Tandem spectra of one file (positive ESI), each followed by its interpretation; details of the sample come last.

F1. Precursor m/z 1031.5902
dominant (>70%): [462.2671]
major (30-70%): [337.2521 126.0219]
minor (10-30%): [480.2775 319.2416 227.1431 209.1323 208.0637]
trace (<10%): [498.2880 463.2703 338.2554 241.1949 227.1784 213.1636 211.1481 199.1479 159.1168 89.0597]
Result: The ion is C52H91N2O14S2+. Class: Steroids and steroid derivatives. Confidence 1.00. tR 4.0 min.
Possible structures for C26H45NO7S [2M+H]+ (probability): 30% Taurocholic acid, CC(CCC(=O)NCCS(=O)(=O)O)C1CCC2C3C(O)CC4CC(O)CCC4(C)C3CC(O)C12C; 70% other
Peaks: 241.1949 = C18H25+; 227.1784 = C17H23+; 227.1431 = C16H19O+; 213.1636 = C16H21+; 211.1481 = C16H19+; 208.0637 = C7H14NO4S+; 199.1479 = C15H19+; 159.1168 = C12H15+; 126.0219 = C2H8NO3S+

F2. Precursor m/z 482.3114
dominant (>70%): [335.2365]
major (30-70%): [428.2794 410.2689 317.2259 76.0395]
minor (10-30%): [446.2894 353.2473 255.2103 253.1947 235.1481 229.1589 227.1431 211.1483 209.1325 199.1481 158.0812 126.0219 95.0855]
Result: Ion C26H44NO7+, likely [M+H]+ of C26H43NO7; structure open. Confidence 0.96. tR 4.1 min.
Peaks: 446.2894 = C26H40NO5+ (2 H2O lost); 428.2794 = C26H38NO4+ (3 H2O lost); 410.2689 = C26H36NO3+ (H8O4 lost); 353.2473 = C24H33O2+ (C2H11NO5 lost); 335.2365 = C24H31O+ (C2H13NO6 lost); 317.2259 = C24H29+ (C2H15NO7 lost); 255.2103 = C19H27+; 253.1947 = C19H25+; 235.1481 = C18H19+; 229.1589 = C16H21O+; 227.1431 = C16H19O+; 211.1483 = C16H19+; 209.1325 = C16H17+; 199.1481 = C15H19+; 158.0812 = C7H12NO3+; 95.0855 = C7H11+; 76.0395 = C2H6NO2+

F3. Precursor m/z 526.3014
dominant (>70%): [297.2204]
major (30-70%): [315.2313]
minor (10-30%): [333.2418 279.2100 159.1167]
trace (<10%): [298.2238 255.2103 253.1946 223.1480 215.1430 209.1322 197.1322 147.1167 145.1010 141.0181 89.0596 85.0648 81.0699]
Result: Ion C27H44NO9+, likely [M+NH4]+ of C27H40O9; structure open. Class: Steroids and steroid derivatives. Confidence 0.98. tR 4.1 min.
Peaks: 333.2418 = C21H33O3+ (C6H11NO6 lost); 315.2313 = C21H31O2+; 297.2204 = C21H29O+; 279.2100 = C21H27+; 255.2103 = C19H27+; 253.1946 = C19H25+; 223.1480 = C17H19+; 215.1430 = C15H19O+; 209.1322 = C16H17+; 197.1322 = C15H17+; 159.1167 = C12H15+; 147.1167 = C11H15+; 145.1010 = C11H13+; 141.0181 = C6H5O4+; 89.0596 = C4H9O2+; 85.0648 = C5H9O+; 81.0699 = C6H9+

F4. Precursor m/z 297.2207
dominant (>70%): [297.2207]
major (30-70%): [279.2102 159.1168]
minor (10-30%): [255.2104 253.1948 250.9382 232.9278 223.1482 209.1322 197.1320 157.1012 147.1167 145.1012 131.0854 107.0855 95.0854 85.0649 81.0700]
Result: The ion is C21H29O+. Class: Steroids and steroid derivatives. Confidence 0.92. May be an in-source fragment of F3. tR 4.2 min.
Peaks: 297.2207 = C21H29O+ precursor; 279.2102 = C21H27+ (H2O lost); 255.2104 = C19H27+ (C2H2O lost); 253.1948 = C19H25+ (C2H4O lost); 223.1482 = C17H19+ (C4H10O lost); 209.1322 = C16H17+ (C5H12O lost); 197.1320 = C15H17+ (C6H12O lost); 159.1168 = C12H15+ (C9H14O lost); 157.1012 = C12H13+ (C9H16O lost); 147.1167 = C11H15+ (C10H14O lost); 145.1012 = C11H13+ (C10H16O lost); 131.0854 = C10H11+ (C11H18O lost); 107.0855 = C8H11+ (C13H18O lost); 95.0854 = C7H11+; 85.0649 = C5H9O+; 81.0700 = C6H9+

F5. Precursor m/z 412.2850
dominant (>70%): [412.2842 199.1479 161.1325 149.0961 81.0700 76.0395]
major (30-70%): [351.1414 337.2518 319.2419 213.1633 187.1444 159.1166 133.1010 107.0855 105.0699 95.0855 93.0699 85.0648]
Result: The ion is C26H38NO3+. Class: Steroids and steroid derivatives. Confidence 1.00. tR 4.2 min.
Peaks: 412.2842 = C26H38NO3+ precursor; 337.2518 = C24H33O+ (C2H5NO2 lost); 319.2419 = C24H31+ (C2H7NO3 lost); 213.1633 = C16H21+ (C10H17NO3 lost); 199.1479 = C15H19+; 161.1325 = C12H17+; 159.1166 = C12H15+; 149.0961 = C10H13O+; 107.0855 = C8H11+; 105.0699 = C8H9+; 95.0855 = C7H11+; 93.0699 = C7H9+; 85.0648 = C5H9O+; 81.0700 = C6H9+; 76.0395 = C2H6NO2+

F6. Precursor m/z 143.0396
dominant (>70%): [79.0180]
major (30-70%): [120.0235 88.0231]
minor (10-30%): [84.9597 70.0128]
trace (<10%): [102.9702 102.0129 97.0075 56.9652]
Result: Unassigned. tR 4.2 min.

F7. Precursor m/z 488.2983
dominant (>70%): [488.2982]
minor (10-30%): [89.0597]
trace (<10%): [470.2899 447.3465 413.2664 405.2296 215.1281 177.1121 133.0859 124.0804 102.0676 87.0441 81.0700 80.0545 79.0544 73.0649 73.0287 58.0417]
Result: Ion C26H43NNaO6+, likely [M+Na]+ of C26H43NO6; structure open. Confidence 0.94. tR 4.4 min.
Peaks: 488.2982 = C26H43NNaO6+ precursor; 470.2899 = C26H41NNaO5+ (H2O lost); 413.2664 = C24H38NaO4+ (C2H5NO2 lost); 215.1281 = C11H19O4+; 87.0441 = C4H7O2+; 81.0700 = C6H9+; 79.0544 = C6H7+; 73.0649 = C4H9O+; 73.0287 = C3H5O2+

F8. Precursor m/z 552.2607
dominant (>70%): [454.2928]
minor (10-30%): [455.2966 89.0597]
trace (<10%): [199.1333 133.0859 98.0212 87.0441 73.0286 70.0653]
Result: Ion C26H43NNaO8S+, likely [M+Na]+ of C26H43NO8S; structure open. Class: Steroids and steroid derivatives. Confidence 0.92. tR 4.4 min.
Peaks: 454.2928 = C26H41NNaO4+ (H2O4S lost); 89.0597 = C4H9O2+; 87.0441 = C4H7O2+; 70.0653 = C4H8N+

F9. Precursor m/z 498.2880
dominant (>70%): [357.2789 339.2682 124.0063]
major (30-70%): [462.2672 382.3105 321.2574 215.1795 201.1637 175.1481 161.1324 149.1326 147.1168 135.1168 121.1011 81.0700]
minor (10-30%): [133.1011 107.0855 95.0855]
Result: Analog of Cys-UDCA (CC(CCC(=O)NC(CS)C(=O)O)C1CCC2C3C(O)CC4CC(O)CCC4(C)C3CCC12C); mass difference +1.9793, +O -CH2. So [M+H]+ of C26H43NO6S. The link is tentative. tR 4.4 min.
Peaks: 462.2672 = C26H40NO4S+ (2 H2O lost); 339.2682 = C24H35O+ (C2H9NO5S lost); 321.2574 = C24H33+ (C2H11NO6S lost); 215.1795 = C16H23+; 201.1637 = C15H21+; 175.1481 = C13H19+; 161.1324 = C12H17+; 149.1326 = C11H17+; 147.1168 = C11H15+; 135.1168 = C10H15+; 124.0063 = C2H6NO3S+; 107.0855 = C8H11+; 95.0855 = C7H11+; 81.0700 = C6H9+

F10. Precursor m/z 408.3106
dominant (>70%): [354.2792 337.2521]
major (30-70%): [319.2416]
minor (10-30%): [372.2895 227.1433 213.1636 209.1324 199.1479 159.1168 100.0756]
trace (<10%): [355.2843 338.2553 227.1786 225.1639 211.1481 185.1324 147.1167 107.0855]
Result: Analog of glycocholic acid (CC(CCC(O)=NCC(=O)O)C1CCC2C3C(O)CC4CC(O)CCC4(C)C3CC(O)C12C); mass difference -58.0055, -C2H2O2. That gives C24H41NO4 ([M+H]+). The link is tentative. tR 4.6 min.
Peaks: 372.2895 = C24H38NO2+ (2 H2O lost); 354.2792 = C24H36NO+ (3 H2O lost); 337.2521 = C24H33O+ (H9NO3 lost); 319.2416 = C24H31+ (H11NO4 lost); 213.1636 = C16H21+ (C8H21NO4 lost); 211.1481 = C16H19+ (C8H23NO4 lost); 209.1324 = C16H17+ (C8H25NO4 lost); 199.1479 = C15H19+; 185.1324 = C14H17+; 159.1168 = C12H15+; 147.1167 = C11H15+; 107.0855 = C8H11+; 100.0756 = C5H10NO+

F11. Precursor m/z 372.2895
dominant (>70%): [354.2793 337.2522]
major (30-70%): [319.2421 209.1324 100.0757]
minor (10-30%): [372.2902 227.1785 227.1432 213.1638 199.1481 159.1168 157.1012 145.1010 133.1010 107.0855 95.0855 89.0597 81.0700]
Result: The ion is C24H38NO2+. Class: Steroids and steroid derivatives. Confidence 1.00. May be an in-source fragment of F10. tR 4.6 min.
Peaks: 372.2902 = C24H38NO2+ precursor; 354.2793 = C24H36NO+ (H2O lost); 337.2522 = C24H33O+ (H2O + NH3 lost); 319.2421 = C24H31+ (2 H2O + NH3 lost); 227.1785 = C17H23+ (C7H15NO2 lost); 227.1432 = C16H19O+ (C8H19NO lost); 213.1638 = C16H21+ (C8H17NO2 lost); 199.1481 = C15H19+ (C9H19NO2 lost); 159.1168 = C12H15+; 157.1012 = C12H13+; 145.1010 = C11H13+; 107.0855 = C8H11+; 100.0757 = C5H10NO+; 95.0855 = C7H11+; 81.0700 = C6H9+

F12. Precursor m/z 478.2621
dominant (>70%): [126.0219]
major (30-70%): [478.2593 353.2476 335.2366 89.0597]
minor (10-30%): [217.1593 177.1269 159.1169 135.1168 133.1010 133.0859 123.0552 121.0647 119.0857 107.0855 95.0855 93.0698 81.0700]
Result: Ion C26H40NO5S+, likely [M+H]+ of C26H39NO5S; structure open. Class: Steroids and steroid derivatives. Confidence 0.83. tR 4.7 min.
Possible structures (probability): 16% CC(CCC(=O)NCCS(=O)(=O)O)C1CCC2C3C=CC4=CC(=O)CCC4(C)C3CCC12C as [M+H]+ (in silico); 5% CC(CCC(=O)NCCS(=O)(=O)O)C1CCC2C3C(O)CC4=CC(=O)CCC4(C)C3CCC12C as [M+H-H2O]+; 79% other
Peaks: 478.2593 = C26H40NO5S+ precursor; 353.2476 = C24H33O2+ (C2H7NO3S lost); 335.2366 = C24H31O+ (C2H9NO4S lost); 217.1593 = C15H21O+; 177.1269 = C12H17O+; 159.1169 = C12H15+; 135.1168 = C10H15+; 126.0219 = C2H8NO3S+; 121.0647 = C8H9O+; 119.0857 = C9H11+; 107.0855 = C8H11+; 95.0855 = C7H11+; 93.0698 = C7H9+; 81.0700 = C6H9+

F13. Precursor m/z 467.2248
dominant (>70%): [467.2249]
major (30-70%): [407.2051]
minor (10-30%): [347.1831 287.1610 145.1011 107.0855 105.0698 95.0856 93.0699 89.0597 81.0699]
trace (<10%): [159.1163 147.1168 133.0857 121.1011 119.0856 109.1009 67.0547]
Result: Ion C22H36NaO9+, likely [M+Na]+ of C22H36O9; structure open. Confidence 0.93. tR 4.9 min.
Peaks: 467.2249 = C22H36NaO9+ precursor; 407.2051 = C20H32NaO7+ (C2H4O2 lost); 347.1831 = C18H28NaO5+ (C4H8O4 lost); 287.1610 = C16H24NaO3+ (C6H12O6 lost); 159.1163 = C12H15+; 147.1168 = C11H15+; 145.1011 = C11H13+; 119.0856 = C9H11+; 109.1009 = C8H13+; 107.0855 = C8H11+; 105.0698 = C8H9+; 95.0856 = C7H11+; 93.0699 = C7H9+; 89.0597 = C4H9O2+; 81.0699 = C6H9+; 67.0547 = C5H7+

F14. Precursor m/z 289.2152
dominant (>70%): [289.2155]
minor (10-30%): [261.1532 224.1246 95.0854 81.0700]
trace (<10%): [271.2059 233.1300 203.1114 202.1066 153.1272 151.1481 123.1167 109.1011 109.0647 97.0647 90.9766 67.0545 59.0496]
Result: The ion is C19H29O2+. Confidence 0.97. tR 4.9 min.
Peaks: 289.2155 = C19H29O2+ precursor; 271.2059 = C19H27O+ (H2O lost); 153.1272 = C10H17O+ (C9H12O lost); 151.1481 = C11H19+ (C8H10O2 lost); 123.1167 = C9H15+ (C10H14O2 lost); 109.1011 = C8H13+ (C11H16O2 lost); 109.0647 = C7H9O+ (C12H20O lost); 97.0647 = C6H9O+ (C13H20O lost); 95.0854 = C7H11+ (C12H18O2 lost); 81.0700 = C6H9+; 67.0545 = C5H7+; 59.0496 = C3H7O+

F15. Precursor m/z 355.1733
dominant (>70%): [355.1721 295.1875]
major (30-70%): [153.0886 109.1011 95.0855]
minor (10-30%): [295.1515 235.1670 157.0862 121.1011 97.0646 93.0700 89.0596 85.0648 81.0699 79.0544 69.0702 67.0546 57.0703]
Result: The ion is C16H28NaO7+. This ion alone may not settle the call. Confidence 0.92. tR 5.0 min.
Peaks: 355.1721 = C16H28NaO7+ precursor; 295.1515 = C14H24NaO5+ (C2H4O2 lost); 235.1670 = C13H24NaO2+ (C3H4O5 lost); 157.0862 = C8H13O3+ (C8H15NaO4 lost); 153.0886 = C7H14NaO2+; 109.1011 = C8H13+; 97.0646 = C6H9O+; 95.0855 = C7H11+; 93.0700 = C7H9+; 89.0596 = C4H9O2+; 85.0648 = C5H9O+; 81.0699 = C6H9+; 79.0544 = C6H7+; 69.0702 = C5H9+; 67.0546 = C5H7+; 57.0703 = C4H9+

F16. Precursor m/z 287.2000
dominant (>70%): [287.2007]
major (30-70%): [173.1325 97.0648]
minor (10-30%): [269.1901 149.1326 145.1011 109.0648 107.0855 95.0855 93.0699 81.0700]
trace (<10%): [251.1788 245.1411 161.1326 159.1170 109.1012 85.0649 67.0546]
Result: Ion C19H27O2+, likely [M+H]+ of C19H26O2; structure open. Class: Steroids and steroid derivatives. Confidence 0.92. tR 5.0 min.
Possible structures for C19H26O2 [M+H]+ (probability): 45% CC12CCC3C(CCC4=CC(=O)CCC43C)C1=CCC2O; 5% CC1CC2=CC(=O)CCC2C2CCC3(C)C(=O)CCC3C12; 4% CC1CC2C(CCC3(C)C(=O)CCC23)C2CCC(=O)C=C12; 46% other
Peaks: 287.2007 = C19H27O2+ precursor; 269.1901 = C19H25O+ (H2O lost); 251.1788 = C19H23+ (2 H2O lost); 173.1325 = C13H17+ (C6H10O2 lost); 161.1326 = C12H17+ (C7H10O2 lost); 159.1170 = C12H15+ (C7H12O2 lost); 149.1326 = C11H17+ (C8H10O2 lost); 145.1011 = C11H13+ (C8H14O2 lost); 109.1012 = C8H13+ (C11H14O2 lost); 109.0648 = C7H9O+ (C12H18O lost); 107.0855 = C8H11+ (C11H16O2 lost); 97.0648 = C6H9O+ (C13H18O lost); 95.0855 = C7H11+ (C12H16O2 lost); 93.0699 = C7H9+ (C12H18O2 lost); 85.0649 = C5H9O+; 81.0700 = C6H9+; 67.0546 = C5H7+

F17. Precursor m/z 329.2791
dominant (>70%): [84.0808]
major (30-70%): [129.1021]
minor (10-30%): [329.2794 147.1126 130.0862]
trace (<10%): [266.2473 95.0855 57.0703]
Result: Lys-C12:0, C18H36N2O3, [M+H]+, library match (level 2). SMILES CCCCCCCCCCCC(=O)NC(CCCCN)C(=O)O Chain, branch and double-bond positions are not determined. (Carboxylic acids and derivatives). tR 5.1 min.
Peaks: 329.2794 = C18H37N2O3+ precursor; 266.2473 = C17H32NO+ (CH5NO2 lost); 147.1126 = C6H15N2O2+ (C12H22O lost); 130.0862 = C6H12NO2+ (C12H25NO lost); 129.1021 = C6H13N2O+; 95.0855 = C7H11+; 84.0808 = C5H10N+; 57.0703 = C4H9+

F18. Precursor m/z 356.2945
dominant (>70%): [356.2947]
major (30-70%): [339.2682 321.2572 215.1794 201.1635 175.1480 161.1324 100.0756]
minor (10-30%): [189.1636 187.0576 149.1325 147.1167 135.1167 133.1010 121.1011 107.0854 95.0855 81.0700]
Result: The ion is C24H38NO+. Class: Steroids and steroid derivatives. Confidence 0.99. tR 5.1 min.
Peaks: 356.2947 = C24H38NO+ precursor; 339.2682 = C24H35O+ (NH3 lost); 321.2572 = C24H33+ (H2O + NH3 lost); 215.1794 = C16H23+ (C8H15NO lost); 201.1635 = C15H21+ (C9H17NO lost); 189.1636 = C14H21+ (C10H17NO lost); 175.1480 = C13H19+ (C11H19NO lost); 161.1324 = C12H17+ (C12H21NO lost); 149.1325 = C11H17+; 147.1167 = C11H15+; 135.1167 = C10H15+; 107.0854 = C8H11+; 100.0756 = C5H10NO+; 95.0855 = C7H11+; 81.0700 = C6H9+

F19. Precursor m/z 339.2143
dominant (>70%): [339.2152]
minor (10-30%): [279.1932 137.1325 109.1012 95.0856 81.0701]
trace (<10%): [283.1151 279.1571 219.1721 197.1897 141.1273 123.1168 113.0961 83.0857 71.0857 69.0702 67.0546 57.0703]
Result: Ion C17H32NaO5+, likely [M+Na]+ of C17H32O5; structure open. Confidence 0.97. tR 5.7 min.
Peaks: 339.2152 = C17H32NaO5+ precursor; 279.1932 = C15H28NaO3+ (C2H4O2 lost); 279.1571 = C14H24NaO4+ (C3H8O lost); 219.1721 = C13H24NaO+ (C4H8O4 lost); 197.1897 = C13H25O+ (C4H7NaO4 lost); 141.1273 = C9H17O+ (C8H15NaO4 lost); 137.1325 = C10H17+; 123.1168 = C9H15+; 113.0961 = C7H13O+; 109.1012 = C8H13+; 95.0856 = C7H11+; 83.0857 = C6H11+; 81.0701 = C6H9+; 71.0857 = C5H11+; 69.0702 = C5H9+; 67.0546 = C5H7+; 57.0703 = C4H9+

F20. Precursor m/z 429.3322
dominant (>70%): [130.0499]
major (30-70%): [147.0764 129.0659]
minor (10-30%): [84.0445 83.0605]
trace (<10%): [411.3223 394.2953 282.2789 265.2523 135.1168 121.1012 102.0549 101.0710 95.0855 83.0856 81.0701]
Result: Ion C23H45N2O5+, likely [M+H]+ of C23H44N2O5; structure open. Class: Carboxylic acids and derivatives. Confidence 0.99. tR 5.8 min.
Peaks: 411.3223 = C23H43N2O4+ (H2O lost); 394.2953 = C23H40NO4+ (H2O + NH3 lost); 265.2523 = C18H33O+ (C5H12N2O4 lost); 147.0764 = C5H11N2O3+; 135.1168 = C10H15+; 130.0499 = C5H8NO3+; 129.0659 = C5H9N2O2+; 102.0549 = C4H8NO2+; 101.0710 = C4H9N2O+; 95.0855 = C7H11+; 84.0445 = C4H6NO+; 83.0605 = C4H7N2+

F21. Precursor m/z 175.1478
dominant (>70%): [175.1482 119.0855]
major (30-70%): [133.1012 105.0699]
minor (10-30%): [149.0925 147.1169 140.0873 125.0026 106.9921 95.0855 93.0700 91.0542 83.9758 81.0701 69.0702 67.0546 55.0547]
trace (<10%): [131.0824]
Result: The ion is C13H19+. Confidence 1.00. tR 5.8 min.
Peaks: 175.1482 = C13H19+ precursor; 147.1169 = C11H15+ (C2H4 lost); 119.0855 = C9H11+ (C4H8 lost); 105.0699 = C8H9+ (C5H10 lost); 95.0855 = C7H11+ (C6H8 lost); 93.0700 = C7H9+ (C6H10 lost); 91.0542 = C7H7+ (C6H12 lost); 81.0701 = C6H9+ (C7H10 lost); 69.0702 = C5H9+ (C8H10 lost); 67.0546 = C5H7+ (C8H12 lost); 55.0547 = C4H7+ (C9H12 lost)

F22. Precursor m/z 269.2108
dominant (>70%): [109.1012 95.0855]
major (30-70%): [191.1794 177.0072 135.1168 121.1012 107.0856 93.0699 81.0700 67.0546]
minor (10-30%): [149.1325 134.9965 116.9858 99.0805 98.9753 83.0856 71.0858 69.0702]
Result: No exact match. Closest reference: FA 14:1 ([M+H]+ 227.2006), shifted by +42.0106 (+C2H2O). So [M+H]+ of C16H28O3. The link is tentative. tR 6.0 min.
Peaks: 191.1794 = C14H23+ (C2H6O3 lost); 149.1325 = C11H17+ (C5H12O3 lost); 135.1168 = C10H15+ (C6H14O3 lost); 109.1012 = C8H13+ (C8H16O3 lost); 107.0856 = C8H11+ (C8H18O3 lost); 99.0805 = C6H11O+ (C10H18O2 lost); 95.0855 = C7H11+ (C9H18O3 lost); 93.0699 = C7H9+ (C9H20O3 lost); 83.0856 = C6H11+ (C10H18O3 lost); 81.0700 = C6H9+ (C10H20O3 lost); 71.0858 = C5H11+ (C11H18O3 lost); 69.0702 = C5H9+; 67.0546 = C5H7+

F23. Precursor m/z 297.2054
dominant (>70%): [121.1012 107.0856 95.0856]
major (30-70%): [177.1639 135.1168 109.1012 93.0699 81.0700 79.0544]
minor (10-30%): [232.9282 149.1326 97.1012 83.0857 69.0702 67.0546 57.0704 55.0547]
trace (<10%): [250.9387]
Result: Formula only (level 4): ion C17H29O4+; adduct uncertain. tR 6.1 min.
Peaks: 177.1639 = C13H21+ (C4H8O4 lost); 149.1326 = C11H17+ (C6H12O4 lost); 135.1168 = C10H15+ (C7H14O4 lost); 109.1012 = C8H13+ (C9H16O4 lost); 107.0856 = C8H11+ (C9H18O4 lost); 97.1012 = C7H13+; 95.0856 = C7H11+; 93.0699 = C7H9+; 83.0857 = C6H11+; 81.0700 = C6H9+; 79.0544 = C6H7+; 69.0702 = C5H9+; 67.0546 = C5H7+; 57.0704 = C4H9+; 55.0547 = C4H7+

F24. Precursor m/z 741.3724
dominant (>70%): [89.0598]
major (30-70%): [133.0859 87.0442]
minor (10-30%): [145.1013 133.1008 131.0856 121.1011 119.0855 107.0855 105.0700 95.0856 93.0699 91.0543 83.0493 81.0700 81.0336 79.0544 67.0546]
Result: Formula C30H60O20 ([M+H]+), rings plus double bonds: 1. No structure assigned. tR 6.1 min.
Peaks: 145.1013 = C11H13+; 131.0856 = C10H11+; 119.0855 = C9H11+; 107.0855 = C8H11+; 105.0700 = C8H9+; 95.0856 = C7H11+; 93.0699 = C7H9+; 91.0543 = C7H7+; 89.0598 = C4H9O2+; 87.0442 = C4H7O2+; 83.0493 = C5H7O+; 81.0700 = C6H9+; 81.0336 = C5H5O+; 79.0544 = C6H7+; 67.0546 = C5H7+

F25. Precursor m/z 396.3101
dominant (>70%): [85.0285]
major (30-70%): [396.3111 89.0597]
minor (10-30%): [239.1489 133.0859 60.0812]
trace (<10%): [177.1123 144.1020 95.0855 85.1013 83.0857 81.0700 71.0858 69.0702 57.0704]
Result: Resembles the [M+H]+ spectrum of CAR 18:2 (m/z 424.3421); the precursor differs by -C2H4. That gives C23H41NO4 ([M+H]+). The link is tentative. tR 6.1 min.
Peaks: 396.3111 = C23H42NO4+ precursor; 144.1020 = C7H14NO2+; 95.0855 = C7H11+; 85.0285 = C4H5O2+; 83.0857 = C6H11+; 81.0700 = C6H9+; 69.0702 = C5H9+; 60.0812 = C3H10N+; 57.0704 = C4H9+

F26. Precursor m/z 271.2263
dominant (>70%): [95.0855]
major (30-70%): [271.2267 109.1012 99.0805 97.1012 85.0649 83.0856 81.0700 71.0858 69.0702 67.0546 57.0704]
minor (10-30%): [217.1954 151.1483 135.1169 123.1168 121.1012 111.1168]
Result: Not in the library, but it fragments like FA 18:2;O offset by -26.0157 = -C2H2. That gives C16H30O3 ([M+H]+). Suggests C2H2 fewer. The scaffold is a hypothesis. tR 6.3 min.
Peaks: 271.2267 = C16H31O3+ precursor; 217.1954 = C16H25+ (3 H2O lost); 135.1169 = C10H15+ (C6H16O3 lost); 123.1168 = C9H15+ (C7H16O3 lost); 111.1168 = C8H15+ (C8H16O3 lost); 109.1012 = C8H13+ (C8H18O3 lost); 99.0805 = C6H11O+ (C10H20O2 lost); 97.1012 = C7H13+ (C9H18O3 lost); 95.0855 = C7H11+ (C9H20O3 lost); 85.0649 = C5H9O+ (C11H22O2 lost); 83.0856 = C6H11+ (C10H20O3 lost); 81.0700 = C6H9+ (C10H22O3 lost); 71.0858 = C5H11+; 69.0702 = C5H9+; 67.0546 = C5H7+; 57.0704 = C4H9+

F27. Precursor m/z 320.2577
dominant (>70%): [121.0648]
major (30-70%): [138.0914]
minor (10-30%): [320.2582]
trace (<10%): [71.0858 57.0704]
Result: [M+H]+ of C20H33NO2; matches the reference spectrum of CCCCCCCCCCCC(=O)NCCc1ccc(O)cc1. The spectrum does not place double bonds or branches. tR 6.5 min.
Peaks: 320.2582 = C20H34NO2+ precursor; 138.0914 = C8H12NO+ (C12H22O lost); 121.0648 = C8H9O+ (C12H25NO lost); 71.0858 = C5H11+; 57.0704 = C4H9+

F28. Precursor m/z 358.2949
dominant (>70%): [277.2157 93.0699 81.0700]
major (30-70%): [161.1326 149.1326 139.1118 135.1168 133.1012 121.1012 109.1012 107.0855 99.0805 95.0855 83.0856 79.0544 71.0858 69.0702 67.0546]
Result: Tentative composition C20H40NO4+. Confidence 0.72. tR 6.8 min.
Peaks: 277.2157 = C18H29O2+ (C2H11NO2 lost); 161.1326 = C12H17+ (C8H23NO4 lost); 149.1326 = C11H17+; 139.1118 = C9H15O+; 135.1168 = C10H15+; 109.1012 = C8H13+; 107.0855 = C8H11+; 99.0805 = C6H11O+; 95.0855 = C7H11+; 93.0699 = C7H9+; 83.0856 = C6H11+; 81.0700 = C6H9+; 79.0544 = C6H7+; 71.0858 = C5H11+; 69.0702 = C5H9+; 67.0546 = C5H7+

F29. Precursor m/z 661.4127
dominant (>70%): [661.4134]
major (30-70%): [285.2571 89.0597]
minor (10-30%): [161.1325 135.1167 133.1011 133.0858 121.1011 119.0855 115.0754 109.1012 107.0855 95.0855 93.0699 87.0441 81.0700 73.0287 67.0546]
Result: Ion C32H62NaO12+, likely [M+Na]+ of C32H62O12; structure open. This ion alone may not settle the call. Confidence 0.91. tR 7.3 min.
Peaks: 661.4134 = C32H62NaO12+ precursor; 285.2571 = C21H33+; 161.1325 = C12H17+; 135.1167 = C10H15+; 119.0855 = C9H11+; 115.0754 = C6H11O2+; 109.1012 = C8H13+; 107.0855 = C8H11+; 95.0855 = C7H11+; 93.0699 = C7H9+; 89.0597 = C4H9O2+; 87.0441 = C4H7O2+; 81.0700 = C6H9+; 73.0287 = C3H5O2+; 67.0546 = C5H7+

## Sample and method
Organism or sample type: Homo sapiens
Mass spectrometer: Q Exactive
Study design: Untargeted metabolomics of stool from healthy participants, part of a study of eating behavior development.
Material: stool
Clinical group: healthy
Extract: ethanol-water (9:1)
Method: C18 RP-UHPLC, Q Exactive, positive mode
Study: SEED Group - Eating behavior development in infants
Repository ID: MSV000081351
